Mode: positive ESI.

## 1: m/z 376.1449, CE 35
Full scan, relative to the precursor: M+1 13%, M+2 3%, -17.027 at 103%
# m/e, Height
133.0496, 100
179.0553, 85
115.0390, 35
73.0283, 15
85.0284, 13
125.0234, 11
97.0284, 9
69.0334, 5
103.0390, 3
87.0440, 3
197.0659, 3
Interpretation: Putatively Lactobionic acid (C12H22O12, [M+NH4]+): C(O)C1OC(OC(C(O)CO)C(O)C(O)C(=O)O)C(O)C(O)C1O Regioisomers cannot be ruled out by MS2. (Lipids and lipid-like molecules > Fatty Acyls). Retention time: 9.0 min.
Peaks:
197.0659 C6H13O7+
179.0553 C6H11O6+
133.0496 C5H9O4+
125.0234 C6H5O3+
115.0390 C5H7O3+
103.0390 C4H7O3+
97.0284 C5H5O2+
87.0440 C4H7O2+
85.0284 C4H5O2+
73.0283 C3H5O2+
69.0334 C4H5O+

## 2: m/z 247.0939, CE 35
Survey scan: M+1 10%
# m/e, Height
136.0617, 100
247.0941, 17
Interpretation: Composition C10H11N6O2+; not identified further. Retention time: 8.6 min.
Structure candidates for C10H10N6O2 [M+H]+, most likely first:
Nc1ncnc2c1ncn2C1CCC(=O)NC1=O (in silico), p=9%
O=C1CCC(C(=O)Nc2ncnc3nc[nH]c23)N1 (in silico), p=6%
something else, p=85%
Peaks:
247.0941 C10H11N6O2+ precursor
136.0617 C5H6N5+

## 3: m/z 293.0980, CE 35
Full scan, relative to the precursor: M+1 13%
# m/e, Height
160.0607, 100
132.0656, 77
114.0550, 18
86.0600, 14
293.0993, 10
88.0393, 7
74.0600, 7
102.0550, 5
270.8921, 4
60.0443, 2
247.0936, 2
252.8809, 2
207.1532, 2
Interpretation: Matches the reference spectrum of EDTA. Formula C10H16N2O8, ion [M+H]+, structure O=C(O)CN(CCN(CC(=O)O)CC(=O)O)CC(=O)O. Belongs to Organic acids and derivatives > Carboxylic acids and derivatives. Retention time: 8.9 min.
Peaks:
293.0993 C10H17N2O8+ precursor
160.0607 C6H10NO4+ (*CCN(CC(=O)O)CC(=O)O)
132.0656 C5H10NO3+
114.0550 C5H8NO2+
102.0550 C4H8NO2+
88.0393 C3H6NO2+
86.0600 C4H8NO+
74.0600 C3H8NO+
60.0443 C2H6NO+

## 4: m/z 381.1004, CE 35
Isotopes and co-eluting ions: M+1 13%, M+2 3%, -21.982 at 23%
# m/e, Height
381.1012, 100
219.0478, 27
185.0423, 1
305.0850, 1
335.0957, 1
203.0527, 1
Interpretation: [M+Na]+ of Lactobionic acid (C12H22O12); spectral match. O=C(O)C(O)C(O)C(OC1OC(CO)C(O)C(O)C1O)C(O)CO No standard was run, so an isomer is possible. Compound class: Fatty Acyls. Retention time: 9.1 min.
Peaks:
381.1012 C12H22NaO12+ precursor
335.0957 C11H20NaO10+ (CH2O2 lost)
305.0850 C10H18NaO9+ (C2H4O3 lost)
219.0478 C6H12NaO7+
203.0527 C6H12NaO6+
185.0423 C6H10NaO5+

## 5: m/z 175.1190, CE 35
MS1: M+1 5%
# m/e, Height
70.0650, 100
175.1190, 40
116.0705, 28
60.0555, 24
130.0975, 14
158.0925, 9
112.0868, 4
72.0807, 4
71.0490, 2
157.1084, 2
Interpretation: Neutral formula C6H14N4O2 ([M+H]+); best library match Arginine, SMILES N=C(N)NCCCC(N)C(=O)O. Regioisomers cannot be ruled out by MS2. (Carboxylic acids and derivatives). Retention time: 9.1 min.
Peaks:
175.1190 C6H15N4O2+ precursor
158.0925 C6H12N3O2+ (NH3 lost)
130.0975 C5H12N3O+ (CH3NO lost)
116.0705 C5H10NO2+ (*CCCC(N)C(=O)O)
112.0868 C5H10N3+ (CH5NO2 lost)
72.0807 C4H10N+
71.0490 C4H7O+
70.0650 C4H8N+

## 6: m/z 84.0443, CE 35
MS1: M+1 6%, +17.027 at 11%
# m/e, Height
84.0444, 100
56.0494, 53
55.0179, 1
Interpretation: Composition C4H6NO+; not identified further. Possibly formed in the source. Retention time: 8.7 min.
Peaks:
84.0444 C4H6NO+ precursor
56.0494 C3H6N+ (CO lost)

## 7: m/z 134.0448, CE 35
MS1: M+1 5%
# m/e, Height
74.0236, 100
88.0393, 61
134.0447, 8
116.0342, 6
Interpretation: Aspartic acid, NC(CC(=O)O)C(=O)O; C4H7NO4, [M+H]+. No standard was run. Likely class: Carboxylic acids and derivatives. Retention time: 8.9 min.
Structure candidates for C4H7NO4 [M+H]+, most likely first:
Aspartic acid, NC(CC(=O)O)C(=O)O, p=97%
something else, p=3%
Peaks:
134.0447 C4H8NO4+ precursor
116.0342 C4H6NO3+ (H2O lost)
88.0393 C3H6NO2+ (CH2O2 lost)
74.0236 C2H4NO2+ (C2H4O2 lost)

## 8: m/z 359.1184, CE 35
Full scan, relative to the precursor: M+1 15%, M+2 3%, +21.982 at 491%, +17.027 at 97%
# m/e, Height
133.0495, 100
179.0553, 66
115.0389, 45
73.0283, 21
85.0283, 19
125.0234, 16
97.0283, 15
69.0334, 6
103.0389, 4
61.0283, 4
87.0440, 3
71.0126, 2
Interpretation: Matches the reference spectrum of Lactobionic acid. Formula C12H22O12, ion [M+H]+, structure OC1C(CO)OC(OC(C(O)CO)C(O)C(O)C(=O)O)C(O)C1O. Isomers are not excluded. (Lipids and lipid-like molecules > Fatty Acyls). Retention time: 9.0 min.
Peaks:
179.0553 C6H11O6+
133.0495 C5H9O4+
125.0234 C6H5O3+
115.0389 C5H7O3+
103.0389 C4H7O3+
97.0283 C5H5O2+
87.0440 C4H7O2+
85.0283 C4H5O2+
73.0283 C3H5O2+
69.0334 C4H5O+
61.0283 C2H5O2+

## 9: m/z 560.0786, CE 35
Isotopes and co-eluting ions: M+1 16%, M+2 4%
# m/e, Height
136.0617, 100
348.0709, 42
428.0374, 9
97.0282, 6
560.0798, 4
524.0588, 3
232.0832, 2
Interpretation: [M+H]+ of C15H23N5O14P2: Adenosine 5'-diphosphoribose, Nc1ncnc2c1ncn2C1OC(COP(=O)(O)OP(=O)(O)OCC(O)C(O)C(O)C=O)C(O)C1O, or an isomer much like it. Likely class: Purine nucleotides. Retention time: 9.1 min.
Structure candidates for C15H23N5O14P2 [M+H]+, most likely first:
Adenosine 5'-diphosphoribose, Nc1ncnc2c1ncn2C1OC(COP(=O)(O)OP(=O)(O)OCC2OC(O)C(O)C2O)C(O)C1O, p=13%
something else, p=87%
Peaks:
560.0798 C15H24N5O14P2+ precursor
428.0374 C10H16N5O10P2+
348.0709 C10H15N5O7P+
136.0617 C5H6N5+
97.0282 C5H5O2+

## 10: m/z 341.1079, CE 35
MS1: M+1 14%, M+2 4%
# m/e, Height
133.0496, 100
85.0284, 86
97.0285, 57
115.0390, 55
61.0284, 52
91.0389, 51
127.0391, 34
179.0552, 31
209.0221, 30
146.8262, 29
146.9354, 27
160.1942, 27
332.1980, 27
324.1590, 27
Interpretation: Composition C12H21O11+; not identified further. Retention time: 9.1 min.
Structure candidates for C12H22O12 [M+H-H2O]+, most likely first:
Lactobionic acid, O=C(O)C(O)C(O)C(OC1OC(CO)C(O)C(O)C1O)C(O)CO, p=26%
melibionic acid, O=C(O)C(O)C(O)C(O)C(O)COC1OC(CO)C(O)C(O)C1O, p=5%
something else, p=69%
Peaks:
179.0552 C6H11O6+
133.0496 C5H9O4+
127.0391 C6H7O3+
115.0390 C5H7O3+
97.0285 C5H5O2+
91.0389 C3H7O3+
85.0284 C4H5O2+
61.0284 C2H5O2+

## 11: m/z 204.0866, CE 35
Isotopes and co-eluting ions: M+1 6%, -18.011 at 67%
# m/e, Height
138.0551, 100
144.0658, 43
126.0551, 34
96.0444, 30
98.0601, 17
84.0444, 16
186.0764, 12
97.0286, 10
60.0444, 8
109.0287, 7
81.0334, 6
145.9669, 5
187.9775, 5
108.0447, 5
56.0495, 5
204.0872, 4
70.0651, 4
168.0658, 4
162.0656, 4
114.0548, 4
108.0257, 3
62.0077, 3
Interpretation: Composition C8H14NO5+; not identified further. Likely class: Organooxygen compounds. Retention time: 9.2 min.
Peaks:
204.0872 C8H14NO5+ precursor
186.0764 C8H12NO4+ (H2O lost)
168.0658 C8H10NO3+ (2 H2O lost)
144.0658 C6H10NO3+ (C2H4O2 lost)
138.0551 C7H8NO2+ (CH6O3 lost)
126.0551 C6H8NO2+ (C2H6O3 lost)
109.0287 C6H5O2+ (C2H9NO3 lost)
108.0447 C6H6NO+ (C2H8O4 lost)
98.0601 C5H8NO+
97.0286 C5H5O2+
96.0444 C5H6NO+
84.0444 C4H6NO+
81.0334 C5H5O+
70.0651 C4H8N+
60.0444 C2H6NO+
56.0495 C3H6N+

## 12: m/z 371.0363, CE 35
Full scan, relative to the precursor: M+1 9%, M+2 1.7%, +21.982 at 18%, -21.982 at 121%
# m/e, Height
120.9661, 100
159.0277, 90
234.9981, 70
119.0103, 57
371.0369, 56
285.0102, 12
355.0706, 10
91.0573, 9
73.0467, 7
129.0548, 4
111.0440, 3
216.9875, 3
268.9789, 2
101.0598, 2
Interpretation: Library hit: Inosine-5'-monophosphate; C10H13N4O8P; [M+Na]+; O=c1[nH]cnc2c1ncn2C1OC(COP(=O)(O)O)C(O)C1O. Belongs to Nucleosides, nucleotides, and analogues > Purine nucleotides. Retention time: 8.7 min.
Peaks:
371.0369 C10H13N4NaO8P+ precursor
216.9875 C5H7NaO6P+
159.0277 C5H4N4NaO+
119.0103 C5H4NaO2+

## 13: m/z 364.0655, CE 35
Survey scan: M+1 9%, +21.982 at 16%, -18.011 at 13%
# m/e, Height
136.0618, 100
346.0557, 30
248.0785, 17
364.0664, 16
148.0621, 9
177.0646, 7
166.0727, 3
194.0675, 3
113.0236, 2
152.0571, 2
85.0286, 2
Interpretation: Ion C10H15N5O8P+, likely [M+H]+ of C10H14N5O8P; structure open. Retention time: 8.6 min.
Structure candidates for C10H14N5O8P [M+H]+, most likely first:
Fosdenopterin, Nc1nc2c(c(=O)[nH]1)NC1C(N2)OC2COP(=O)(O)OC2C1(O)O, p=7%
Nc1ncnc2c1ncn2C1(O)OC(COP(=O)(O)O)C(O)C1O (in silico), p=3%
something else, p=90%
Peaks:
364.0664 C10H15N5O8P+ precursor
346.0557 C10H13N5O7P+ (H2O lost)
148.0621 C6H6N5+
136.0618 C5H6N5+

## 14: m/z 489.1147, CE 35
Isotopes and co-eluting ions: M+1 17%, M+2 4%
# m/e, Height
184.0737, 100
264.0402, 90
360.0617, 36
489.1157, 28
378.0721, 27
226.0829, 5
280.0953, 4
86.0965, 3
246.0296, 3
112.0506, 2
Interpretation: Citicoline, C14H27N4O11P2, [M]+, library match (level 2). SMILES C[N+](C)(C)CCOP(=O)(O)OP(=O)(O)OCC1OC(n2ccc(N)nc2=O)C(O)C1O Stereochemistry is not determined. Class: Nucleosides, nucleotides, and analogues / Pyrimidine nucleotides. Retention time: 9.1 min.
Peaks:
489.1157 C14H27N4O11P2+ precursor
378.0721 C10H22NO10P2+
360.0617 C10H20NO9P2+
280.0953 C10H19NO6P+
226.0829 C9H12N3O4+ (*CC1OC(n2ccc(N)nc2=O)C(O)C1O)
184.0737 C5H15NO4P+ phosphocholine head group
112.0506 C4H6N3O+ (*n1ccc(N)nc1=O)
86.0965 C5H12N+

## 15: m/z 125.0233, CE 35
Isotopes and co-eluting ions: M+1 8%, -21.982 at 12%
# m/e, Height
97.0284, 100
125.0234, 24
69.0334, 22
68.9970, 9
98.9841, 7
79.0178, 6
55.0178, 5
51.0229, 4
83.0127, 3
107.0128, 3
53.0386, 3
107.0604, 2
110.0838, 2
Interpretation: Composition C6H5O3+; not identified further. Possibly formed in the source. Retention time: 9.1 min.
Peaks:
125.0234 C6H5O3+ precursor
97.0284 C5H5O2+ (CO lost)
79.0178 C5H3O+ (CH2O2 lost)
69.0334 C4H5O+ (C2O2 lost)
68.9970 C3HO2+ (C3H4O lost)
55.0178 C3H3O+ (C3H2O2 lost)
51.0229 C4H3+ (C2H2O3 lost)

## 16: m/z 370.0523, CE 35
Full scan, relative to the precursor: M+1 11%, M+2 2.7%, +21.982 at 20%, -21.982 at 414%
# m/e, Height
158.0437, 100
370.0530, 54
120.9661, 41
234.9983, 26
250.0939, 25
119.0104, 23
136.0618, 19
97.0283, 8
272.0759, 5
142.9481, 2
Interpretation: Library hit: adenosine 5'-monophosphate; C10H14N5O7P; [M+Na]+; Nc1ncnc2c1ncn2C1OC(COP(=O)(O)O)C(O)C1O. A positional isomer or stereoisomer could give the same spectrum. Compound class: Nucleosides, nucleotides, and analogues > Purine nucleotides. Retention time: 8.6 min.
Peaks:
370.0530 C10H14N5NaO7P+ precursor
158.0437 C5H5N5Na+
136.0618 C5H6N5+ protonated adenine
119.0104 C5H4NaO2+
97.0283 C5H5O2+

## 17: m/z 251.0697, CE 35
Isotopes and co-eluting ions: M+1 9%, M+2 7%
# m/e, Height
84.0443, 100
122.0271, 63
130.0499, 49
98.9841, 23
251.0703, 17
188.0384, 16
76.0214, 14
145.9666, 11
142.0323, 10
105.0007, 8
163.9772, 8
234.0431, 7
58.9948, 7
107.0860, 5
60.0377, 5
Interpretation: [M+H]+ of gamma-Glutamylcysteine (C8H14N2O5S); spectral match. O=C(O)C(N)CCC(=O)NC(CS)C(=O)O. Class: Organic acids and derivatives / Carboxylic acids and derivatives. Retention time: 8.7 min.
Peaks:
251.0703 C8H15N2O5S+ precursor
234.0431 C8H12NO5S+ (NH3 lost)
188.0384 C7H10NO3S+ (CH5NO2 lost)
142.0323 C6H8NOS+
130.0499 C5H8NO3+ (*C(=O)CCC(N)C(=O)O)
122.0271 C3H8NO2S+
105.0007 C3H5O2S+
84.0443 C4H6NO+
76.0214 C2H6NS+

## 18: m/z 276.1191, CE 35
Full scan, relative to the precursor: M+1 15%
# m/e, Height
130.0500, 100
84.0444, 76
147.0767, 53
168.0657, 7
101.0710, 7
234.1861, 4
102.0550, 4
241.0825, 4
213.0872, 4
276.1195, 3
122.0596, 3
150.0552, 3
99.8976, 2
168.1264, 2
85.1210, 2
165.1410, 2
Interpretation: Composition C10H18N3O6+; not identified further. Likely class: Carboxylic acids and derivatives. Retention time: 9.1 min.
Peaks:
276.1195 C10H18N3O6+ precursor
168.0657 C8H10NO3+
147.0767 C5H11N2O3+
130.0500 C5H8NO3+
102.0550 C4H8NO2+
101.0710 C4H9N2O+
84.0444 C4H6NO+

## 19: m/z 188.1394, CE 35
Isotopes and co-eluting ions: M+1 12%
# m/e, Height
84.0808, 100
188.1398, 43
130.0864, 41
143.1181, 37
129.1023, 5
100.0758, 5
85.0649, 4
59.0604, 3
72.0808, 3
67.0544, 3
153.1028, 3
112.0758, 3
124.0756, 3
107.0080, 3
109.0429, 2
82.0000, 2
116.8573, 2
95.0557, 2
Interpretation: [M+H]+ of NIL (C8H17N3O2); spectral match. CC(N)=NCCCCC(N)C(=O)O Isomers are not excluded. Class: Organic acids and derivatives > Carboxylic acids and derivatives. Retention time: 8.9 min.
Peaks:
188.1398 C8H18N3O2+ precursor
143.1181 C7H15N2O+ (CH3NO lost)
130.0864 C6H12NO2+ (*CCCCC(N)C(=O)O)
112.0758 C6H10NO+ (C2H8N2O lost)
85.0649 C5H9O+
84.0808 C5H10N+
59.0604 C2H7N2+

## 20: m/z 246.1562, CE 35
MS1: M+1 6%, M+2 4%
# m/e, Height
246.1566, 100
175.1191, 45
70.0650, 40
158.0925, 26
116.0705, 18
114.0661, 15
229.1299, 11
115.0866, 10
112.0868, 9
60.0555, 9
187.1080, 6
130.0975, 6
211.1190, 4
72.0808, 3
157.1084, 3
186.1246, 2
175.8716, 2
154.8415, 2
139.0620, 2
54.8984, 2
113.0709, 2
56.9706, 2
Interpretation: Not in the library, but it fragments like Valylarginine (CC(C)C(N)C(=O)NC(CCCN=C(N)N)C(=O)O) offset by -28.0313 = -C2H4. 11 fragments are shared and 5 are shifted. That gives C9H19N5O3 ([M+H]+). Treat the relationship as a lead only. Retention time: 9.2 min.
Peaks:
246.1566 C9H20N5O3+ precursor
229.1299 C9H17N4O3+ (NH3 lost)
211.1190 C9H15N4O2+ (H2O + NH3 lost)
187.1080 C8H15N2O3+ (CH5N3 lost)
186.1246 C8H16N3O2+ (CH4N2O lost)
175.1191 C6H15N4O2+ (C3H5NO lost)
158.0925 C6H12N3O2+ (C3H8N2O lost)
157.1084 C6H13N4O+ (C3H7NO2 lost)
130.0975 C5H12N3O+
116.0705 C5H10NO2+
115.0866 C5H11N2O+
114.0661 C4H8N3O+
113.0709 C5H9N2O+
112.0868 C5H10N3+
72.0808 C4H10N+
70.0650 C4H8N+

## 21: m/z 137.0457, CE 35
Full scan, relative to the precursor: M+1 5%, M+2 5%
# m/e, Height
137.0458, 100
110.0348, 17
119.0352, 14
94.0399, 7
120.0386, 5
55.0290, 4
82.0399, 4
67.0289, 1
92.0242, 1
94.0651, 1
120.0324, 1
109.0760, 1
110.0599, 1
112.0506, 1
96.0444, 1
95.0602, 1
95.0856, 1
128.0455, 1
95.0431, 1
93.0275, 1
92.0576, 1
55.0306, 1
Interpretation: Ion C5H5N4O+, likely [M+H]+ of C5H4N4O; structure open. Likely class: Imidazopyrimidines. Retention time: 8.7 min.
Structure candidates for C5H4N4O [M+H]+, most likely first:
Hypoxanthine, Oc1ncnc2nc[nH]c12, p=32%
Allopurinol, Oc1ncnc2n[nH]cc12, p=7%
something else, p=61%
Peaks:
137.0458 C5H5N4O+ precursor
119.0352 C5H3N4+ (H2O lost)
110.0348 C4H4N3O+ (HCN lost)
94.0399 C4H4N3+ (HNCO lost)
92.0242 C4H2N3+ (CH3NO lost)
82.0399 C3H4N3+ (C2HNO lost)
67.0289 C3H3N2+ (C2H2N2O lost)
55.0290 C2H3N2+ (C3H2N2O lost)

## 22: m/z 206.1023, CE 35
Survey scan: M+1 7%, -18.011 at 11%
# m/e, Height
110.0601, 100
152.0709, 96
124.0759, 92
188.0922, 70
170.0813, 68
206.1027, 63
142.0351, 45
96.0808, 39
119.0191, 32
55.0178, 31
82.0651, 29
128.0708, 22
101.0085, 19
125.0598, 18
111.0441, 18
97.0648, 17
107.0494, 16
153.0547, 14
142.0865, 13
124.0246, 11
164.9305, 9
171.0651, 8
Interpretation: Ion C8H16NO5+, likely [M+H]+ of C8H15NO5; structure open. Retention time: 8.7 min.
Structure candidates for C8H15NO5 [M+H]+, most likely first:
NC(CCC(=O)O)C(O)CCC(=O)O (in silico), p=6%
3-amino-4-hydroxyoctanedioic acid, NC(CC(=O)O)C(O)CCCC(=O)O, p=3%
NC(CCCC(=O)O)C(O)CC(=O)O (in silico), p=3%
something else, p=88%
Peaks:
206.1027 C8H16NO5+ precursor
188.0922 C8H14NO4+ (H2O lost)
171.0651 C8H11O4+ (H2O + NH3 lost)
170.0813 C8H12NO3+ (2 H2O lost)
153.0547 C8H9O3+ (2 H2O + NH3 lost)
152.0709 C8H10NO2+ (3 H2O lost)
142.0865 C7H12NO2+ (CH2O2 + H2O lost)
128.0708 C6H10NO2+ (C2H6O3 lost)
125.0598 C7H9O2+ (CH7NO3 lost)
124.0759 C7H10NO+ (CH6O4 lost)
124.0246 C2H6NO5+ (C6H10 lost)
111.0441 C6H7O2+ (C2H9NO3 lost)
110.0601 C6H8NO+ (C2H8O4 lost)
107.0494 C7H7O+ (CH9NO4 lost)
97.0648 C6H9O+
96.0808 C6H10N+
82.0651 C5H8N+
55.0178 C3H3O+

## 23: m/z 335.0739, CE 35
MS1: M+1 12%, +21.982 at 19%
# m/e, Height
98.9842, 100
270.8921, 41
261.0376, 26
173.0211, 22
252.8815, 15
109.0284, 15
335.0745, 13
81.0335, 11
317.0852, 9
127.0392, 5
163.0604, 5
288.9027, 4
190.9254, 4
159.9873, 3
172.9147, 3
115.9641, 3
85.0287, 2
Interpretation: Ion C9H20O11P+, likely [M+H]+ of C9H19O11P; structure open. Likely class: Glycerophospholipids. Retention time: 9.2 min.
Structure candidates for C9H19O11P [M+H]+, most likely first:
Glycerylphosphoinositol, O=P(O)(OCC(O)CO)OC1C(O)C(O)C(O)C(O)C1O, p=39%
O=P(O)(OCC(O)CO)OC1OC(CO)C(O)C(O)C1O, p=4%
O=P(O)(OC(CO)CO)OC1C(O)C(O)C(O)C(O)C1O (in silico), p=3%
something else, p=54%
Peaks:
335.0745 C9H20O11P+ precursor
261.0376 C6H14O9P+ (C3H6O2 lost)
173.0211 C3H10O6P+
163.0604 C6H11O5+
127.0392 C6H7O3+
109.0284 C6H5O2+
98.9842 H4O4P+
81.0335 C5H5O+

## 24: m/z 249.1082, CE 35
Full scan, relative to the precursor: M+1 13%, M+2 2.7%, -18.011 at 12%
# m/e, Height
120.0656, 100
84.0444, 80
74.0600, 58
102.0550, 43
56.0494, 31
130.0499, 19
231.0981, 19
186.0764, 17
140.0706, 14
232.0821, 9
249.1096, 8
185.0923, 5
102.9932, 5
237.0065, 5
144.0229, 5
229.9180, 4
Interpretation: Ion C9H17N2O6+, likely [M+H]+ of C9H16N2O6; structure open. Likely class: Carboxylic acids and derivatives. Retention time: 9.0 min.
Structure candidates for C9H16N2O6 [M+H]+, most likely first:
gamma-glutamylthreonine, CC(O)C(NC(=O)CCC(N)C(=O)O)C(=O)O, p=61%
something else, p=39%
Peaks:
249.1096 C9H17N2O6+ precursor
232.0821 C9H14NO6+ (NH3 lost)
231.0981 C9H15N2O5+ (H2O lost)
186.0764 C8H12NO4+ (CH5NO2 lost)
185.0923 C8H13N2O3+ (CH2O2 + H2O lost)
140.0706 C7H10NO2+
130.0499 C5H8NO3+
120.0656 C4H10NO3+
102.0550 C4H8NO2+
84.0444 C4H6NO+
74.0600 C3H8NO+
56.0494 C3H6N+

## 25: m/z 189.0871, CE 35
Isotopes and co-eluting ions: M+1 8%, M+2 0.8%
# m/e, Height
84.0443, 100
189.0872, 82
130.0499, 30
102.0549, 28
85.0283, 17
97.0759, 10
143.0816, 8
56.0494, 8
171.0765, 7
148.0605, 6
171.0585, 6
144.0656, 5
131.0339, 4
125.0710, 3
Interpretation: Ion C7H13N2O4+, likely [M+H]+ of C7H12N2O4; structure open. Likely class: Carboxylic acids and derivatives. Retention time: 8.6 min.
Structure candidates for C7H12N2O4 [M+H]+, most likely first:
2-(1-aminoethylideneamino)pentanedioic acid, CC(N)=NC(CCC(=O)O)C(=O)O, p=39%
2-(ethyldiazenyl)pentanedioic acid, CCN=NC(CCC(=O)O)C(=O)O, p=6%
2-(methyliminomethylamino)pentanedioic acid, CN=CNC(CCC(=O)O)C(=O)O, p=5%
something else, p=50%
Peaks:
189.0872 C7H13N2O4+ precursor
171.0765 C7H11N2O3+ (H2O lost)
148.0605 C5H10NO4+ (C2H3N lost)
144.0656 C6H10NO3+ (CH3NO lost)
143.0816 C6H11N2O2+ (CH2O2 lost)
131.0339 C5H7O4+ (C2H6N2 lost)
130.0499 C5H8NO3+ (C2H5NO lost)
102.0549 C4H8NO2+ (C3H5NO2 lost)
97.0759 C5H9N2+ (C2H4O4 lost)
85.0283 C4H5O2+
84.0443 C4H6NO+
56.0494 C3H6N+

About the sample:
Organism: Homo sapiens
Acquired on: Thermo Orbitrap Fusion Lumos Tribrid
Study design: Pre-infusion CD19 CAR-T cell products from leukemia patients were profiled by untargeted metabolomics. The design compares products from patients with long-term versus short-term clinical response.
Method: HILIC positive mode
Clinical group: leukemia
Material: pre-infusion CD19 CAR-T cells
This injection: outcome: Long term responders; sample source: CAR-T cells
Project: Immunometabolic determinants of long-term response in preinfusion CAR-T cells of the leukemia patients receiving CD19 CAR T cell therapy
